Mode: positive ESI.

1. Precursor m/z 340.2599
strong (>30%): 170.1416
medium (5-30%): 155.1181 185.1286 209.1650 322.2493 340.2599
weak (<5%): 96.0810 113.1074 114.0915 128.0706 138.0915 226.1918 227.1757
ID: Ion formula C18H34N3O3+; adduct and structure open. (p = 0.98). Elutes at 119 s.
Assigned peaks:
340.2599 = C18H34N3O3+ precursor
322.2493 = C18H32N3O2+ (loss of H2O)
227.1757 = C12H23N2O2+
209.1650 = C12H21N2O+
185.1286 = C9H17N2O2+
155.1181 = C8H15N2O+
114.0915 = C6H12NO+
96.0810 = C6H10N+
Structure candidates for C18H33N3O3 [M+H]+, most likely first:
O=C1CCCCCNC(=O)CCCCCNC(=O)CCCCCN1 (13%)
none of these (87%)

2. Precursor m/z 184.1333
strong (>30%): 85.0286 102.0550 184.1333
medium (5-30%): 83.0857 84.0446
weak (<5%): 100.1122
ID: Ion C10H18NO2+, likely [M+H]+ of C10H17NO2; structure open. (p = 0.96). Elutes at 139 s.
Assigned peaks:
184.1333 = C10H18NO2+ precursor
102.0550 = C4H8NO2+ (loss of C6H10)
100.1122 = C6H14N+ (loss of C4H4O2)
85.0286 = C4H5O2+ (loss of C6H13N)
84.0446 = C4H6NO+
83.0857 = C6H11+
Structure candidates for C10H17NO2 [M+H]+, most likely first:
N-cyclohexyl-3-oxobutanamide, CC(=O)CC(=O)NC1CCCCC1 (8%)
4-(cyclohexylamino)but-2-enoic acid, O=C(O)C=CCNC1CCCCC1 (6%)
none of these (86%)

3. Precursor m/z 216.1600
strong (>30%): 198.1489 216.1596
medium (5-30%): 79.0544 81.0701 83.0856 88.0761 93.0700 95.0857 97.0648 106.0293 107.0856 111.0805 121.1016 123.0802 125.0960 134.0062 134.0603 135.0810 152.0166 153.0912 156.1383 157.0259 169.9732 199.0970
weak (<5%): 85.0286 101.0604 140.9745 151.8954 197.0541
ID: Ion formula C11H22NO3+; adduct and structure open. (p = 0.99). Elutes at 133 s.
Assigned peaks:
216.1596 = C11H22NO3+ precursor
198.1489 = C11H20NO2+ (loss of H2O)
156.1383 = C9H18NO+ (loss of C2H4O2)
153.0912 = C9H13O2+ (loss of C2H9NO)
135.0810 = C9H11O+ (loss of C2H11NO2)
125.0960 = C8H13O+ (loss of C3H9NO2)
123.0802 = C8H11O+ (loss of C3H11NO2)
121.1016 = C9H13+ (loss of C2H9NO3)
111.0805 = C7H11O+
107.0856 = C8H11+
101.0604 = C5H9O2+
97.0648 = C6H9O+
95.0857 = C7H11+
93.0700 = C7H9+
85.0286 = C4H5O2+
83.0856 = C6H11+
81.0701 = C6H9+
79.0544 = C6H7+

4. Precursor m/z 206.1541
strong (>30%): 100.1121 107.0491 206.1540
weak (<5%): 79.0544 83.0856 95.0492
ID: Ion C13H20NO+, likely [M+H]+ of C13H19NO; structure open. Class: Phenols. (p = 0.98). Elutes at 138 s.
Assigned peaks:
206.1540 = C13H20NO+ precursor
107.0491 = C7H7O+ (loss of C6H13N)
100.1121 = C6H14N+
Structure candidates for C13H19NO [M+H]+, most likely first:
2-[(cyclohexylamino)methyl]phenol, Oc1ccccc1CNC1CCCCC1 (46%)
none of these (54%)

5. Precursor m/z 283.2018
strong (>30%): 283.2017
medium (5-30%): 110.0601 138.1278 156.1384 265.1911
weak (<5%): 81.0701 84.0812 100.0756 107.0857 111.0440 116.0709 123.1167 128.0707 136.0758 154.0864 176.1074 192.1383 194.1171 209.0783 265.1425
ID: Ion formula C15H27N2O3+; adduct and structure open. (p = 0.99). Elutes at 123 s.
Assigned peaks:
283.2017 = C15H27N2O3+ precursor
265.1911 = C15H25N2O2+ (loss of H2O)
194.1171 = C11H16NO2+ (loss of C4H11NO)
192.1383 = C12H18NO+ (loss of C3H9NO2)
156.1384 = C9H18NO+
154.0864 = C8H12NO2+
138.1278 = C9H16N+
136.0758 = C8H10NO+
128.0707 = C6H10NO2+
123.1167 = C9H15+
111.0440 = C6H7O2+
110.0601 = C6H8NO+
100.0756 = C5H10NO+
84.0812 = C5H10N+

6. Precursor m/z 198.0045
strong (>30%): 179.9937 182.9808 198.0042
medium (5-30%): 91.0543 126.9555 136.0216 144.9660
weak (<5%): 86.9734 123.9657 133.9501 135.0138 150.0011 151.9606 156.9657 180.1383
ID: Ion C8H8NOS2+, likely [M+H]+ of C8H7NOS2; structure open. (p = 0.98). Elutes at 135 s.
Assigned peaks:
198.0042 = C8H8NOS2+ precursor
182.9808 = C7H5NOS2+•
179.9937 = C8H6NS2+ (loss of H2O)
136.0216 = C7H6NS+ (loss of CH2OS)
126.9555 = C4HNS2+•
91.0543 = C7H7+
Structure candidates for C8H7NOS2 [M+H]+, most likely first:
2-methylsulfinyl-1,3-benzothiazole, CS(=O)c1nc2ccccc2s1 (in silico) (20%)
none of these (80%)

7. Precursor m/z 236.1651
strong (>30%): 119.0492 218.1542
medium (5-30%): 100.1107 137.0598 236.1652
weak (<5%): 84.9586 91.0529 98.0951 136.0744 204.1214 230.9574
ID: Ion C14H22NO2+, likely [M+H]+ of C14H21NO2; structure open. (p = 0.97). Elutes at 130 s.
Assigned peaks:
236.1652 = C14H22NO2+ precursor
218.1542 = C14H20NO+ (loss of H2O)
137.0598 = C8H9O2+ (loss of C6H13N)
119.0492 = C8H7O+

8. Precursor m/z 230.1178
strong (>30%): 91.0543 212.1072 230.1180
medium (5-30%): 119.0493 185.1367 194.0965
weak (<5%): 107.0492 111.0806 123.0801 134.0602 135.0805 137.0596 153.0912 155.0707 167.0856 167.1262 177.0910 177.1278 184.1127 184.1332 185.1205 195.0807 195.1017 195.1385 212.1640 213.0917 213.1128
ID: Ion C14H16NO2+, likely [M+H]+ of C14H15NO2; structure open. (p = 0.89). Elutes at 135 s.
Assigned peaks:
230.1180 = C14H16NO2+ precursor
212.1072 = C14H14NO+ (loss of H2O)
194.0965 = C14H12N+ (loss of 2 H2O)
137.0596 = C8H9O2+ (loss of C6H7N)
119.0493 = C8H7O+
91.0543 = C7H7+

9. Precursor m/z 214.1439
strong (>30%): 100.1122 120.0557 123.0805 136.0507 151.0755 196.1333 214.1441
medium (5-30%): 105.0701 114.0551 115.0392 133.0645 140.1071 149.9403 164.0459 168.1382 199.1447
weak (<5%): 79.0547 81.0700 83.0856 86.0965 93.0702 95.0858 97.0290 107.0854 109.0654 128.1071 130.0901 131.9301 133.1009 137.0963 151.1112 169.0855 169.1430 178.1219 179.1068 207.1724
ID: Ion formula C11H20NO3+; adduct and structure open. (p = 1.00). Elutes at 136 s.
Assigned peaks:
214.1441 = C11H20NO3+ precursor
196.1333 = C11H18NO2+ (loss of H2O)
168.1382 = C10H18NO+ (loss of CH2O2)
151.0755 = C9H11O2+ (loss of C2H9NO)
140.1071 = C8H14NO+ (loss of C3H6O2)
133.0645 = C9H9O+ (loss of C2H11NO2)
123.0805 = C8H11O+ (loss of C3H9NO2)
115.0392 = C5H7O3+ (loss of C6H13N)
114.0551 = C5H8NO2+
105.0701 = C8H9+
100.1122 = C6H14N+

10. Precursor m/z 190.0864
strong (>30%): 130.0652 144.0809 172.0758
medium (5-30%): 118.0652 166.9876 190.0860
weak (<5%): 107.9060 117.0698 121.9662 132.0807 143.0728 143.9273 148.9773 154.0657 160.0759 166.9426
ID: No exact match. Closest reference: Indolelactic acid, O=C(O)C(O)Cc1c[nH]c2ccccc12 ([M+H]+ 206.0812), shifted by -15.9949 (-O). Likely C11H11NO2, observed as [M+H]+. The link is tentative. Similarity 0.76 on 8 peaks. Elutes at 137 s.
Assigned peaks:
190.0860 = C11H12NO2+ precursor
172.0758 = C11H10NO+ (loss of H2O)
160.0759 = C10H10NO+ (loss of CH2O)
154.0657 = C11H8N+ (loss of 2 H2O)
144.0809 = C10H10N+ (loss of CH2O2)
132.0807 = C9H10N+ (loss of C2H2O2)
130.0652 = C9H8N+ (loss of C2H4O2)
118.0652 = C8H8N+ (loss of C3H4O2)
117.0698 = C9H9+ (loss of C2H3NO2)

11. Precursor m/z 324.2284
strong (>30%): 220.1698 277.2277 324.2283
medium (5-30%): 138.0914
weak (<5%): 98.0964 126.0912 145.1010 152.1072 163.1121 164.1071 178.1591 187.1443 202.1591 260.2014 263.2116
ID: Best ion formula, uncertain: C17H30N3O3+. (p = 0.81). Elutes at 128 s.
Assigned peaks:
324.2283 = C17H30N3O3+ precursor
220.1698 = C14H22NO+
187.1443 = C9H19N2O2+
138.0914 = C8H12NO+

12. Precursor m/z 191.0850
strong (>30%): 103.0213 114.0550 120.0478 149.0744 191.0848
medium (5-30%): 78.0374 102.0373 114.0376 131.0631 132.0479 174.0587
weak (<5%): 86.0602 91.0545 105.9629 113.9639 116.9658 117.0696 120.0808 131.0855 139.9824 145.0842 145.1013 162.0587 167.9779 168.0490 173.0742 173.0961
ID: Ion formula C7H15N2O2S+; adduct and structure open. Class: Carboxylic acids and derivatives. (p = 1.00). Elutes at 121 s.
Assigned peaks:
191.0848 = C7H15N2O2S+ precursor
174.0587 = C7H12NO2S+ (loss of NH3)
149.0744 = C5H13N2OS+ (loss of C2H2O)
132.0479 = C5H10NOS+ (loss of C2H5NO)
131.0631 = C5H11N2S+ (loss of C2H4O2)
120.0478 = C4H10NOS+ (loss of C3H5NO)
114.0550 = C5H8NO2+ (loss of C2H7NS)
114.0376 = C5H8NS+ (loss of C2H7NO2)
103.0213 = C4H7OS+ (loss of C3H8N2O)
102.0373 = C4H8NS+ (loss of C3H7NO2)
78.0374 = C2H8NS+

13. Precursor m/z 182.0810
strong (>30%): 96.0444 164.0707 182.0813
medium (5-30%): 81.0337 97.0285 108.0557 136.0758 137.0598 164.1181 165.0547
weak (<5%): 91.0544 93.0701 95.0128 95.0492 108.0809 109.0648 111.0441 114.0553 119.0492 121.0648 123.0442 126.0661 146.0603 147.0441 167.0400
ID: Ion formula C9H12NO3+; adduct and structure open. (p = 0.99). Elutes at 132 s.
Assigned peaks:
182.0813 = C9H12NO3+ precursor
165.0547 = C9H9O3+ (loss of NH3)
164.0707 = C9H10NO2+ (loss of H2O)
147.0441 = C9H7O2+ (loss of H2O + NH3)
137.0598 = C8H9O2+ (loss of CH3NO)
136.0758 = C8H10NO+ (loss of CH2O2)
123.0442 = C7H7O2+ (loss of C2H5NO)
111.0441 = C6H7O2+ (loss of C3H5NO)
97.0285 = C5H5O2+ (loss of C4H7NO)
96.0444 = C5H6NO+ (loss of C4H6O2)
95.0492 = C6H7O+ (loss of C3H5NO2)
81.0337 = C5H5O+

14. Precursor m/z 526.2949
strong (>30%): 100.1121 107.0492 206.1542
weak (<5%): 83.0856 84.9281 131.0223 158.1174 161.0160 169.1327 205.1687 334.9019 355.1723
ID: No annotation. Elutes at 122 s.

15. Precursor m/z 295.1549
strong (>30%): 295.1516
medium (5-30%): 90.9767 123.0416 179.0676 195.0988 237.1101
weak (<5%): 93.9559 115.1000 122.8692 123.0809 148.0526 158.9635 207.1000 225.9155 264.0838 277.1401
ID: No confident match or formula. Elutes at 133 s.

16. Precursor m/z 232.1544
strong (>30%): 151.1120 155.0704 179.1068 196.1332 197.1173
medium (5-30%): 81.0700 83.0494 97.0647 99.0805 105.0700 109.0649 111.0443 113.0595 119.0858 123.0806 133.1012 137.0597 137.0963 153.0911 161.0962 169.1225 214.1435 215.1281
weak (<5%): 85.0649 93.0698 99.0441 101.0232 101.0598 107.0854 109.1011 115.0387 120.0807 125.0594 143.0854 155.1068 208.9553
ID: Ion formula C11H22NO4+; adduct and structure open. (p = 1.00). Elutes at 127 s.
Assigned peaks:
215.1281 = C11H19O4+ (loss of NH3)
214.1435 = C11H20NO3+ (loss of H2O)
197.1173 = C11H17O3+ (loss of H2O + NH3)
196.1332 = C11H18NO2+ (loss of 2 H2O)
179.1068 = C11H15O2+ (loss of 2 H2O + NH3)
169.1225 = C10H17O2+ (loss of CH5NO2)
161.0962 = C11H13O+ (loss of H9NO3)
155.0704 = C8H11O3+ (loss of C3H11NO)
153.0911 = C9H13O2+ (loss of C2H9NO2)
151.1120 = C10H15O+ (loss of CH7NO3)
137.0963 = C9H13O+ (loss of C2H9NO3)
137.0597 = C8H9O2+ (loss of C3H13NO2)
133.1012 = C10H13+ (loss of CH9NO4)
125.0594 = C7H9O2+
123.0806 = C8H11O+
119.0858 = C9H11+
113.0595 = C6H9O2+
111.0443 = C6H7O2+
109.1011 = C8H13+
109.0649 = C7H9O+
105.0700 = C8H9+
99.0805 = C6H11O+
97.0647 = C6H9O+
83.0494 = C5H7O+
81.0700 = C6H9+

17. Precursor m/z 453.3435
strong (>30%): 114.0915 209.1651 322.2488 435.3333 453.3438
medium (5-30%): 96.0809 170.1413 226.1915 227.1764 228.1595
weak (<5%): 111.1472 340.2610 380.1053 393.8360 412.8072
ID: Ion formula C24H45N4O4+; adduct and structure open. Class: Lactams. (p = 0.99). Elutes at 141 s.
Assigned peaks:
453.3438 = C24H45N4O4+ precursor
435.3333 = C24H43N4O3+ (loss of H2O)
322.2488 = C18H32N3O2+
228.1595 = C12H22NO3+
227.1764 = C12H23N2O2+
226.1915 = C12H24N3O+
209.1651 = C12H21N2O+
114.0915 = C6H12NO+
96.0809 = C6H10N+

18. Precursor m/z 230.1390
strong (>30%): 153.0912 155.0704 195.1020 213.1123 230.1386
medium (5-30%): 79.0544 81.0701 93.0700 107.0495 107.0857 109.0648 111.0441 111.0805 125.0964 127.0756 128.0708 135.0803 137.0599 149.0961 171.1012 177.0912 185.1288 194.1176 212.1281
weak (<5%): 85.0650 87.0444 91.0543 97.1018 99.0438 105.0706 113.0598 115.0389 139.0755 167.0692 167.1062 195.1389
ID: Ion formula C11H20NO4+; adduct and structure open. (p = 1.00). Elutes at 120 s.
Assigned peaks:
230.1386 = C11H20NO4+ precursor
213.1123 = C11H17O4+ (loss of NH3)
212.1281 = C11H18NO3+ (loss of H2O)
195.1020 = C11H15O3+ (loss of H2O + NH3)
194.1176 = C11H16NO2+ (loss of 2 H2O)
177.0912 = C11H13O2+ (loss of 2 H2O + NH3)
171.1012 = C9H15O3+ (loss of C2H5NO)
155.0704 = C8H11O3+ (loss of C3H9NO)
153.0912 = C9H13O2+ (loss of C2H7NO2)
149.0961 = C10H13O+ (loss of CH7NO3)
137.0599 = C8H9O2+ (loss of C3H11NO2)
135.0803 = C9H11O+ (loss of C2H9NO3)
127.0756 = C7H11O2+
125.0964 = C8H13O+
111.0805 = C7H11O+
111.0441 = C6H7O2+
109.0648 = C7H9O+
107.0857 = C8H11+
107.0495 = C7H7O+
93.0700 = C7H9+
91.0543 = C7H7+
81.0701 = C6H9+
79.0544 = C6H7+

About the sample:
Organism or sample type: Marinobacter
Acquired on: Q Exactive
Preparation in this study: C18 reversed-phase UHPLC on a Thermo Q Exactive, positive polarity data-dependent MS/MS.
Study: Bacterial inhibitory zone exp 20190118
